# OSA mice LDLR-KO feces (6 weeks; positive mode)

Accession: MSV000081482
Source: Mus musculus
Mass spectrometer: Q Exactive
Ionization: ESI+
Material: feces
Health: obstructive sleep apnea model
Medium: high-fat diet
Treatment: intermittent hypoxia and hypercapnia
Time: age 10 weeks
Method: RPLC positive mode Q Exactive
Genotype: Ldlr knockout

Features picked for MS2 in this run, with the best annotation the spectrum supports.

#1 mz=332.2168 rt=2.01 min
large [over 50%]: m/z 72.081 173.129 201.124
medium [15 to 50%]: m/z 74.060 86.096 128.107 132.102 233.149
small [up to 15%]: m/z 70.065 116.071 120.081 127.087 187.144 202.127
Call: Ion C15H30N3O5+, likely [M+H]+ of C15H29N3O5; structure open. (p = 1.00).
Candidates for C15H29N3O5 [M+H]+, with the chance of each: Val-Thr-Leu, CC(C)CC(NC(=O)C(NC(=O)C(N)C(C)C)C(C)O)C(=O)O: 0.13; Val-Thr-Ile, CCC(C)C(NC(=O)C(NC(=O)C(N)C(C)C)C(C)O)C(=O)O: 0.05; none of these: 0.82
Peak formulas, by exact mass: 70.065 C4H8N+; 72.081 C4H10N+; 74.060 C3H8NO+; 86.096 C5H12N+; 116.071 C5H10NO2+; 120.081 C8H10N+; 127.087 C6H11N2O+; 128.107 C7H14NO+; 132.102 C6H14NO2+; 173.129 C8H17N2O2+; 187.144 C9H19N2O2+; 201.124 C9H17N2O3+; 233.149 C10H21N2O4+ (loss of C5H9NO)

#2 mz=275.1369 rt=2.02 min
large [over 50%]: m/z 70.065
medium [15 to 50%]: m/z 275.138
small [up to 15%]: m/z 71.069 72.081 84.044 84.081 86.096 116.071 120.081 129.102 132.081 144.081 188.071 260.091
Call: Ion formula C15H19N2O3+; adduct and structure open. (p = 1.00).
Peak formulas, by exact mass: 70.065 C4H8N+; 72.081 C4H10N+; 84.081 C5H10N+; 86.096 C5H12N+; 120.081 C8H10N+; 129.102 C6H13N2O+; 144.081 C10H10N+; 275.138 C15H19N2O3+ (precursor)

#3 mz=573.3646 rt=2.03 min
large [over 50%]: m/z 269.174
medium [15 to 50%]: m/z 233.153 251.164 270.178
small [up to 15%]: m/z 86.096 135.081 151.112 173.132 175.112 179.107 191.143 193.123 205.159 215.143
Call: Ion formula C30H53O10+; adduct and structure open. (p = 0.95).
Peak formulas, by exact mass: 135.081 C9H11O+; 151.112 C10H15O+; 173.132 C13H17+; 175.112 C12H15O+; 179.107 C11H15O2+; 191.143 C13H19O+; 193.123 C12H17O2+; 205.159 C14H21O+; 215.143 C15H19O+; 233.153 C15H21O2+; 251.164 C15H23O3+; 269.174 C15H25O4+

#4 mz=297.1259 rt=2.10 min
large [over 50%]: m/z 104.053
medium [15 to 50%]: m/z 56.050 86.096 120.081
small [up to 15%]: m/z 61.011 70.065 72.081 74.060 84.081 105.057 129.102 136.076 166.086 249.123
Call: H-Met-Phe-OH, C14H20N2O3S, [M+H]+, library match (level 2). SMILES c1cccc(CC(NC(=O)C(N)CCSC)C(=O)O)c1.
Peak formulas, by exact mass: 56.050 C3H6N+; 61.011 C2H5S+; 70.065 C4H8N+; 72.081 C4H10N+; 74.060 C3H8NO+; 84.081 C5H10N+; 86.096 C5H12N+; 104.053 C4H10NS+; 120.081 C8H10N+ phenylalanine immonium; 166.086 C9H12NO2+; 249.123 C13H17N2O3+ (loss of CH4S)

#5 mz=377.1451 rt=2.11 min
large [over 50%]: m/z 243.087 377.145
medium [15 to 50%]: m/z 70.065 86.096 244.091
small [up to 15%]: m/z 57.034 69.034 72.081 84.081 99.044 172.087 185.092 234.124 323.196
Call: [M+H]+ of C17H20N4O6. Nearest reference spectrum Riboflavin, Cc1cc2nc3c(=O)[nH]c(=O)nc-3n(CC(O)C(O)C(O)CO)c2cc1C; the fit is partial, so an isomer is as likely.
Peak formulas, by exact mass: 57.034 C3H5O+; 69.034 C4H5O+; 99.044 C5H7O2+; 172.087 C10H10N3+; 377.145 C17H21N4O6+ (precursor)

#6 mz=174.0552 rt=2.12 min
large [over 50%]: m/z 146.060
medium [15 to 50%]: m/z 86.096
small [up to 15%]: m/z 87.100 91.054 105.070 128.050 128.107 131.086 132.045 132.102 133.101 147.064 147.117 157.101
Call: Ion formula C10H8NO2+; adduct and structure open. (p = 0.99).
Candidates, with the chance of each: N-Phenylmaleimide, O=C1C=CC(=O)N1c1ccccc1 as [M+H]+: 0.09; (2-oxo-2,3-dihydro-1H-indol-3-yl)acetic acid, O=C(O)CC1C(O)=Nc2ccccc21 as [M+H-H2O]+: 0.06; none of these: 0.85
Peak formulas, by exact mass: 132.045 C8H6NO+ (loss of C2H2O); 146.060 C9H8NO+ (loss of CO)

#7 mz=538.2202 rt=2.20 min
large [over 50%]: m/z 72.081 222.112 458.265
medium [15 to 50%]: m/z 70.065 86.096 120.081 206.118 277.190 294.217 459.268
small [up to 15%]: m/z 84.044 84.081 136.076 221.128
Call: Ion C25H36N3O8S+, likely [M+H]+ of C25H35N3O8S; structure open. (p = 0.91).
Peak formulas, by exact mass: 70.065 C4H8N+; 72.081 C4H10N+; 84.044 C4H6NO+; 84.081 C5H10N+; 86.096 C5H12N+; 120.081 C8H10N+; 136.076 C8H10NO+; 206.118 C12H16NO2+; 221.128 C12H17N2O2+; 222.112 C12H16NO3+; 277.190 C16H25N2O2+; 294.217 C16H28N3O2+; 458.265 C25H36N3O5+ (loss of SO3)

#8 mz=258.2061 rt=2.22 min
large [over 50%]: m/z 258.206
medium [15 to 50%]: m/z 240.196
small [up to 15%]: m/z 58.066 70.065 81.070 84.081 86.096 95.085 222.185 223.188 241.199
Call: Ion C14H28NO3+, likely [M+H]+ of C14H27NO3; structure open. (p = 0.95).
Candidates for C14H27NO3 [M+H]+, with the chance of each: CC1NC(CCCCCCCC(=O)O)CCC1O: 0.21; none of these: 0.79
Peak formulas, by exact mass: 70.065 C4H8N+; 95.085 C7H11+; 222.185 C14H24NO+ (loss of 2 H2O); 240.196 C14H26NO2+ (loss of H2O); 258.206 C14H28NO3+ (precursor)

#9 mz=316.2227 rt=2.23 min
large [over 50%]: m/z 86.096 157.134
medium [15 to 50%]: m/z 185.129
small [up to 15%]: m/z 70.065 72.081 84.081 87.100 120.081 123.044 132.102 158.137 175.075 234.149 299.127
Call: Ion C15H30N3O4+, likely [M+H]+ of C15H29N3O4; structure open. (p = 0.99).
Candidates for C15H29N3O4 [M+H]+, with the chance of each: Ala-Ile-Ile, CCC(C)C(NC(=O)C(NC(=O)C(C)N)C(C)CC)C(=O)O: 0.08; Ala-Ile-Leu, CCC(C)C(NC(=O)C(C)N)C(=O)NC(CC(C)C)C(=O)O: 0.06; Ala-Leu-Ile, CCC(C)C(NC(=O)C(CC(C)C)NC(=O)C(C)N)C(=O)O: 0.05; Ala-Leu-Leu, CC(C)CC(NC(=O)C(CC(C)C)NC(=O)C(C)N)C(=O)O: 0.03; none of these: 0.78
Peak formulas, by exact mass: 70.065 C4H8N+; 72.081 C4H10N+; 84.081 C5H10N+; 86.096 C5H12N+; 120.081 C8H10N+; 123.044 C7H7O2+; 132.102 C6H14NO2+; 157.134 C8H17N2O+; 185.129 C9H17N2O2+

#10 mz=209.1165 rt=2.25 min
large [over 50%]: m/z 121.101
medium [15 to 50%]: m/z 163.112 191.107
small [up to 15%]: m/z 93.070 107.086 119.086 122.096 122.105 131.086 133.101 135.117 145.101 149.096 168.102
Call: Ion C12H17O3+, likely [M+H]+ of C12H16O3; structure open. (p = 0.82).
Peak formulas, by exact mass: 93.070 C7H9+; 107.086 C8H11+; 119.086 C9H11+ (loss of C3H6O3); 131.086 C10H11+ (loss of C2H6O3); 133.101 C10H13+ (loss of C2H4O3); 135.117 C10H15+ (loss of C2H2O3); 145.101 C11H13+ (loss of CH2O2 + H2O); 149.096 C10H13O+ (loss of C2H4O2); 163.112 C11H15O+ (loss of CH2O2); 191.107 C12H15O2+ (loss of H2O)

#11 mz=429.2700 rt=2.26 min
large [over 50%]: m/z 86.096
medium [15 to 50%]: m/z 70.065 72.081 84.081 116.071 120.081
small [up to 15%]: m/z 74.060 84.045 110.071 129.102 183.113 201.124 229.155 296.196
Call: Ion C20H37N4O6+, likely [M+H]+ of C20H36N4O6; structure open. (p = 0.94).
Peak formulas, by exact mass: 70.065 C4H8N+; 72.081 C4H10N+; 74.060 C3H8NO+; 84.045 C4H6NO+; 84.081 C5H10N+; 86.096 C5H12N+; 110.071 C5H8N3+; 116.071 C5H10NO2+; 120.081 C8H10N+; 129.102 C6H13N2O+; 183.113 C9H15N2O2+; 201.124 C9H17N2O3+; 229.155 C11H21N2O3+; 296.196 C15H26N3O3+

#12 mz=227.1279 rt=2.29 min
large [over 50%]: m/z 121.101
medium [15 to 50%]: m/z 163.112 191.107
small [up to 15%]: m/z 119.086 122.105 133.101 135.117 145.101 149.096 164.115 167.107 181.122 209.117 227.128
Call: Ion formula C12H19O4+; adduct and structure open. (p = 1.00).
Peak formulas, by exact mass: 119.086 C9H11+; 135.117 C10H15+ (loss of C2H4O4); 145.101 C11H13+ (loss of CH6O4); 149.096 C10H13O+ (loss of C2H6O3); 163.112 C11H15O+ (loss of CH2O2 + H2O); 167.107 C10H15O2+ (loss of C2H4O2); 181.122 C11H17O2+ (loss of CH2O2); 191.107 C12H15O2+ (loss of 2 H2O); 209.117 C12H17O3+ (loss of H2O); 227.128 C12H19O4+ (precursor)

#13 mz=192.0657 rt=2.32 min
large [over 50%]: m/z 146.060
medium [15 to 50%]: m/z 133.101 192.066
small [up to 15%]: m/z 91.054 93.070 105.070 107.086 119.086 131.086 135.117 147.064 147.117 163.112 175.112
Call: Ion C10H10NO3+, likely [M+H]+ of C10H9NO3; structure open. (p = 0.99).
Candidates for C10H9NO3 [M+H]+, with the chance of each: 5-hydroxyindole-3-acetic acid, O=C(O)Cc1c[nH]c2ccc(O)cc12: 0.43; (2-oxo-2,3-dihydro-1H-indol-3-yl)acetic acid, O=C(O)CC1C(O)=Nc2ccccc21: 0.12; none of these: 0.45
Peak formulas, by exact mass: 146.060 C9H8NO+ (loss of CH2O2); 192.066 C10H10NO3+ (precursor)

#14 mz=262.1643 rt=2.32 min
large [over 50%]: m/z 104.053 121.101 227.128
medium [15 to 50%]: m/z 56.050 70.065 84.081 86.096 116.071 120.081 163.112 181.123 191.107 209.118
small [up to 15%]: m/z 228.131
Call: Ion formula C12H24NO5+; adduct and structure open. (p = 0.99).
Peak formulas, by exact mass: 163.112 C11H15O+ (loss of CH9NO4); 181.123 C11H17O2+ (loss of CH7NO3); 191.107 C12H15O2+ (loss of H9NO3); 209.118 C12H17O3+ (loss of 2 H2O + NH3); 227.128 C12H19O4+ (loss of H2O + NH3)

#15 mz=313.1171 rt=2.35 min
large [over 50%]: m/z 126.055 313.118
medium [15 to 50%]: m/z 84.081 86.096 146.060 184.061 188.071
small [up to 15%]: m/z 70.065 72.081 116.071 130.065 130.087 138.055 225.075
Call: Ion C17H17N2O4+, likely [M+H]+ of C17H16N2O4; structure open. (p = 0.99).
Candidates for C17H16N2O4 [M+H]+, with the chance of each: Calipyridone C, Cc1cc(O)cc(=O)n1C(Cc1c[nH]c2ccccc12)C(=O)O: 0.50; 2-(2,6-dihydroxyanilino)-3-(1H-indol-3-yl)propanoic acid, O=C(O)C(Cc1c[nH]c2ccccc12)Nc1c(O)cccc1O: 0.03; none of these: 0.47
Peak formulas, by exact mass: 70.065 C4H8N+; 72.081 C4H10N+; 84.081 C5H10N+; 116.071 C5H10NO2+; 126.055 C6H8NO2+; 130.065 C9H8N+; 138.055 C7H8NO2+; 146.060 C9H8NO+; 184.061 C8H10NO4+; 188.071 C11H10NO2+; 313.118 C17H17N2O4+ (precursor)

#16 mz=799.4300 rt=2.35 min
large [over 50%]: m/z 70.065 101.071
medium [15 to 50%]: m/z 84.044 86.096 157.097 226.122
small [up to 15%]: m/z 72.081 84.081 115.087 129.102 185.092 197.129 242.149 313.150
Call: Ion C34H59N10O12+, likely [M+H]+ of C34H58N10O12; structure open. (p = 0.92).
Peak formulas, by exact mass: 70.065 C4H8N+; 72.081 C4H10N+; 84.044 C4H6NO+; 84.081 C5H10N+; 86.096 C5H12N+; 101.071 C4H9N2O+; 115.087 C5H11N2O+; 129.102 C6H13N2O+; 157.097 C7H13N2O2+; 185.092 C8H13N2O3+; 197.129 C10H17N2O2+; 226.122 C15H16NO+

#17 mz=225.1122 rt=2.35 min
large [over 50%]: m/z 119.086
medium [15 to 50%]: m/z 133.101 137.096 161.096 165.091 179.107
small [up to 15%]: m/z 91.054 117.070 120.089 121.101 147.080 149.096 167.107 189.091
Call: Ion formula C12H17O4+; adduct and structure open. (p = 1.00).
Peak formulas, by exact mass: 91.054 C7H7+; 117.070 C9H9+; 119.086 C9H11+; 133.101 C10H13+ (loss of C2H4O4); 137.096 C9H13O+ (loss of C3H4O3); 147.080 C10H11O+ (loss of C2H6O3); 149.096 C10H13O+ (loss of C2H4O3); 161.096 C11H13O+ (loss of CH2O2 + H2O); 165.091 C10H13O2+ (loss of C2H4O2); 167.107 C10H15O2+ (loss of C2H2O2); 179.107 C11H15O2+ (loss of CH2O2); 189.091 C12H13O2+ (loss of 2 H2O)

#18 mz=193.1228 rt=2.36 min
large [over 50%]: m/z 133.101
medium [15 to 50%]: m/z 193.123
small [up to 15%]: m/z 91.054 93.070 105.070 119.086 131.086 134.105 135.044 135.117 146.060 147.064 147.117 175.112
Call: Ion formula C12H17O2+; adduct and structure open. (p = 1.00).
Peak formulas, by exact mass: 91.054 C7H7+; 105.070 C8H9+ (loss of C4H8O2); 131.086 C10H11+ (loss of C2H6O2); 133.101 C10H13+ (loss of C2H4O2); 135.117 C10H15+ (loss of C2H2O2); 147.117 C11H15+ (loss of CH2O2); 175.112 C12H15O+ (loss of H2O); 193.123 C12H17O2+ (precursor)

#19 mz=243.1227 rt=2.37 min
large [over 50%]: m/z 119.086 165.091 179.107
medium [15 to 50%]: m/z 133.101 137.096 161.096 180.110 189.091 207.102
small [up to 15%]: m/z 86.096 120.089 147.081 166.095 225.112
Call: The ion is best explained as C12H19O5+.
Peak formulas, by exact mass: 119.086 C9H11+; 133.101 C10H13+; 137.096 C9H13O+; 147.081 C10H11O+ (loss of C2H8O4); 161.096 C11H13O+ (loss of CH6O4); 165.091 C10H13O2+ (loss of C2H6O3); 179.107 C11H15O2+ (loss of CH2O2 + H2O); 189.091 C12H13O2+ (loss of 3 H2O); 207.102 C12H15O3+ (loss of 2 H2O); 225.112 C12H17O4+ (loss of H2O)

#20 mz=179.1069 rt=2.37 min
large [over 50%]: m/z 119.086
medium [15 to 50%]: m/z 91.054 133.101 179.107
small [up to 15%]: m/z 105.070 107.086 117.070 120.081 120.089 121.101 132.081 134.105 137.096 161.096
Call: Ion formula C11H15O2+; adduct and structure open. (p = 1.00) May be an in-source fragment of 17.
Peak formulas, by exact mass: 91.054 C7H7+ (loss of C4H8O2); 105.070 C8H9+ (loss of C3H6O2); 117.070 C9H9+ (loss of C2H6O2); 119.086 C9H11+ (loss of C2H4O2); 133.101 C10H13+ (loss of CH2O2); 137.096 C9H13O+ (loss of C2H2O); 161.096 C11H13O+ (loss of H2O); 179.107 C11H15O2+ (precursor)

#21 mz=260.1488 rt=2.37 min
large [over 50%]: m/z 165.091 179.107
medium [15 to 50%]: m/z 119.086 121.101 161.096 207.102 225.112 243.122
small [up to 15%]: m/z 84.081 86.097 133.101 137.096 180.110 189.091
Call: Ion C12H22NO5+, likely [M+NH4]+ of C12H18O5; structure open. (p = 0.99).
Peak formulas, by exact mass: 119.086 C9H11+; 133.101 C10H13+; 137.096 C9H13O+; 161.096 C11H13O+ (loss of CH9NO4); 165.091 C10H13O2+ (loss of C2H9NO3); 179.107 C11H15O2+ (loss of CH7NO3); 189.091 C12H13O2+ (loss of H9NO3); 207.102 C12H15O3+ (loss of 2 H2O + NH3); 225.112 C12H17O4+ (loss of H2O + NH3); 243.122 C12H19O5+ (loss of NH3)

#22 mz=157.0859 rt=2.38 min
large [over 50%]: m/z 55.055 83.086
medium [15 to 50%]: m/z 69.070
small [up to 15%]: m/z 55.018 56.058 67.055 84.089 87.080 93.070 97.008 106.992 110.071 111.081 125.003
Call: Ion formula C8H13O3+; adduct and structure open. (p = 1.00).
Peak formulas, by exact mass: 55.018 C3H3O+; 55.055 C4H7+; 69.070 C5H9+ (loss of C3H4O3); 83.086 C6H11+ (loss of C2H2O3); 93.070 C7H9+ (loss of CH2O2 + H2O); 111.081 C7H11O+ (loss of CH2O2)

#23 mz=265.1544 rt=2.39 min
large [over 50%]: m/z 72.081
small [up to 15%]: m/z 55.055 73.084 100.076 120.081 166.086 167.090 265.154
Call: Putatively Valylphenylalanine (C14H20N2O3, [M+H]+): CC(C)C(N)C(=O)NC(Cc1ccccc1)C(=O)O.
Peak formulas, by exact mass: 55.055 C4H7+; 72.081 C4H10N+ valine immonium; 100.076 C5H10NO+; 120.081 C8H10N+ phenylalanine immonium; 166.086 C9H12NO2+ (loss of C5H9NO); 265.154 C14H21N2O3+ (precursor)

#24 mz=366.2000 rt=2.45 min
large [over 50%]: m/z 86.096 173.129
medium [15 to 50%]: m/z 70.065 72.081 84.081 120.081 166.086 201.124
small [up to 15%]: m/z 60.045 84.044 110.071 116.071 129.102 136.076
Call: Ion C18H28N3O5+, likely [M+H]+ of C18H27N3O5; structure open. Likely class: Polypeptides. (p = 0.94).
Candidates for C18H27N3O5 [M+H]+, with the chance of each: Ile-Ser-Phe, CCC(C)C(N)C(=O)NC(CO)C(=O)NC(Cc1ccccc1)C(=O)O: 0.50; Leu-Ser-Phe, CC(C)CC(N)C(=O)NC(CO)C(=O)NC(Cc1ccccc1)C(=O)O: 0.12; none of these: 0.38
Peak formulas, by exact mass: 60.045 C2H6NO+; 70.065 C4H8N+; 72.081 C4H10N+; 84.044 C4H6NO+; 84.081 C5H10N+; 86.096 C5H12N+; 110.071 C5H8N3+; 116.071 C5H10NO2+; 120.081 C8H10N+; 129.102 C6H13N2O+; 136.076 C8H10NO+; 166.086 C9H12NO2+; 173.129 C8H17N2O2+; 201.124 C9H17N2O3+

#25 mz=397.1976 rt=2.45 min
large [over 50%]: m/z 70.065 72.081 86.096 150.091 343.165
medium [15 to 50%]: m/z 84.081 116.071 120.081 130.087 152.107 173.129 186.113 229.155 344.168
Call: Ion C19H29N2O7+, likely [M+H]+ of C19H28N2O7; structure open. (p = 0.91).
Peak formulas, by exact mass: 70.065 C4H8N+; 72.081 C4H10N+; 84.081 C5H10N+; 86.096 C5H12N+; 116.071 C5H10NO2+; 120.081 C8H10N+; 130.087 C6H12NO2+; 150.091 C9H12NO+; 152.107 C9H14NO+; 173.129 C8H17N2O2+; 186.113 C9H16NO3+; 229.155 C11H21N2O3+; 343.165 C19H23N2O4+ (loss of 3 H2O)

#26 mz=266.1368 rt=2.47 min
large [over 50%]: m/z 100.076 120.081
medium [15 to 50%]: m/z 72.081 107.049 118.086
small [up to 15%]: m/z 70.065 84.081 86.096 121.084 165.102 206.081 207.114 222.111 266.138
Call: Ion formula C14H20NO4+; adduct and structure open. (p = 1.00).
Peak formulas, by exact mass: 70.065 C4H8N+; 72.081 C4H10N+; 84.081 C5H10N+; 86.096 C5H12N+; 100.076 C5H10NO+; 107.049 C7H7O+; 118.086 C5H12NO2+; 120.081 C8H10N+; 206.081 C11H12NO3+ (loss of C3H8O); 222.111 C12H16NO3+ (loss of C2H4O); 266.138 C14H20NO4+ (precursor)

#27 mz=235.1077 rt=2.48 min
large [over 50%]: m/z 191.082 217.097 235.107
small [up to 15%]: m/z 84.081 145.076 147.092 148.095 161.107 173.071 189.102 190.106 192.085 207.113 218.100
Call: Ion formula C12H15N2O3+; adduct and structure open. (p = 1.00).
Peak formulas, by exact mass: 147.092 C9H11N2+ (loss of C3H4O3); 161.107 C10H13N2+ (loss of C2H2O3); 173.071 C10H9N2O+ (loss of C2H6O2); 189.102 C11H13N2O+ (loss of CH2O2); 191.082 C10H11N2O2+ (loss of C2H4O); 217.097 C12H13N2O2+ (loss of H2O); 235.107 C12H15N2O3+ (precursor)

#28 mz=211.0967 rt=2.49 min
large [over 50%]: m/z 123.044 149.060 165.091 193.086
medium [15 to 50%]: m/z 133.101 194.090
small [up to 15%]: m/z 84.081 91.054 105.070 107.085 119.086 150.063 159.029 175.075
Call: Ion C11H15O4+, likely [M+H]+ of C11H14O4; structure open. (p = 0.95).
Candidates for C11H14O4 [M+H]+, with the chance of each: O=C(O)CCCCc1cc(O)cc(O)c1: 0.42; 5-34DiHydroxyPhenylValeric acid, O=C(O)CCCCc1ccc(O)c(O)c1: 0.08; none of these: 0.50
Peak formulas, by exact mass: 91.054 C7H7+; 105.070 C8H9+; 107.085 C8H11+; 119.086 C9H11+ (loss of C2H4O4); 123.044 C7H7O2+ (loss of C4H8O2); 133.101 C10H13+ (loss of CH2O4); 149.060 C9H9O2+ (loss of C2H6O2); 165.091 C10H13O2+ (loss of CH2O2); 175.075 C11H11O2+ (loss of 2 H2O); 193.086 C11H13O3+ (loss of H2O)

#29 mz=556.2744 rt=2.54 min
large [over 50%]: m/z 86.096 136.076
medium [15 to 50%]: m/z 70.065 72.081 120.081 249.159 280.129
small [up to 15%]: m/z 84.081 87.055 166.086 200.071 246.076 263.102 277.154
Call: Ion formula C28H38N5O7+; adduct and structure open. (p = 0.98).
Peak formulas, by exact mass: 70.065 C4H8N+; 72.081 C4H10N+; 84.081 C5H10N+; 86.096 C5H12N+; 87.055 C3H7N2O+; 120.081 C8H10N+; 136.076 C8H10NO+; 166.086 C9H12NO2+; 200.071 C12H10NO2+; 246.076 C13H12NO4+; 249.159 C14H21N2O2+; 263.102 C13H15N2O4+; 277.154 C15H21N2O3+; 280.129 C13H18N3O4+

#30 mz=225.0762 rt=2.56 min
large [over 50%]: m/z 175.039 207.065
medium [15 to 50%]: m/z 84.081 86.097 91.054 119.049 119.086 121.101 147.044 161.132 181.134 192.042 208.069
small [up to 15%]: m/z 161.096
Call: Level 4: C11H12O5 | [M+H]+.
Peak formulas, by exact mass: 91.054 C7H7+; 119.049 C8H7O+; 119.086 C9H11+; 147.044 C9H7O2+ (loss of C2H6O3); 175.039 C10H7O3+ (loss of CH6O2); 192.042 C10H8O4+•; 207.065 C11H11O4+ (loss of H2O)

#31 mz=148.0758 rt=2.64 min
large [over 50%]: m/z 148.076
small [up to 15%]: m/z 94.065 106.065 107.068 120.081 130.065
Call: Ion formula C9H10NO+; adduct and structure open. May be an in-source fragment. (p = 1.00).
Peak formulas, by exact mass: 94.065 C6H8N+ (loss of C3H2O); 106.065 C7H8N+ (loss of C2H2O); 120.081 C8H10N+ (loss of CO); 130.065 C9H8N+ (loss of H2O); 148.076 C9H10NO+ (precursor)

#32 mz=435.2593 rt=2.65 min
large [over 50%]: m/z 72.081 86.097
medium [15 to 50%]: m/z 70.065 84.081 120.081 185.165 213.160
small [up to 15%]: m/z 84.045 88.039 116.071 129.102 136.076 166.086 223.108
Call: Ion C22H35N4O5+, likely [M+H]+ of C22H34N4O5; structure open. (p = 0.98).
Peak formulas, by exact mass: 70.065 C4H8N+; 72.081 C4H10N+; 84.045 C4H6NO+; 84.081 C5H10N+; 86.097 C5H12N+; 88.039 C3H6NO2+; 116.071 C5H10NO2+; 120.081 C8H10N+; 129.102 C6H13N2O+; 136.076 C8H10NO+; 166.086 C9H12NO2+; 185.165 C10H21N2O+; 213.160 C11H21N2O2+; 223.108 C11H15N2O3+

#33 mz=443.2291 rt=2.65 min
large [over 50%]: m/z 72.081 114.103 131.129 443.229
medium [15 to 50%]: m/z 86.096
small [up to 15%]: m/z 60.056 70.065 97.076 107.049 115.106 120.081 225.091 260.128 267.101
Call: Ion C23H31N4O5+, likely [M+H]+ of C23H30N4O5; structure open. (p = 0.99).
Peak formulas, by exact mass: 70.065 C4H8N+; 72.081 C4H10N+; 86.096 C5H12N+; 97.076 C5H9N2+; 107.049 C7H7O+; 114.103 C5H12N3+; 120.081 C8H10N+; 131.129 C5H15N4+; 225.091 C15H13O2+; 260.128 C15H18NO3+; 267.101 C17H15O3+; 443.229 C23H31N4O5+ (precursor)
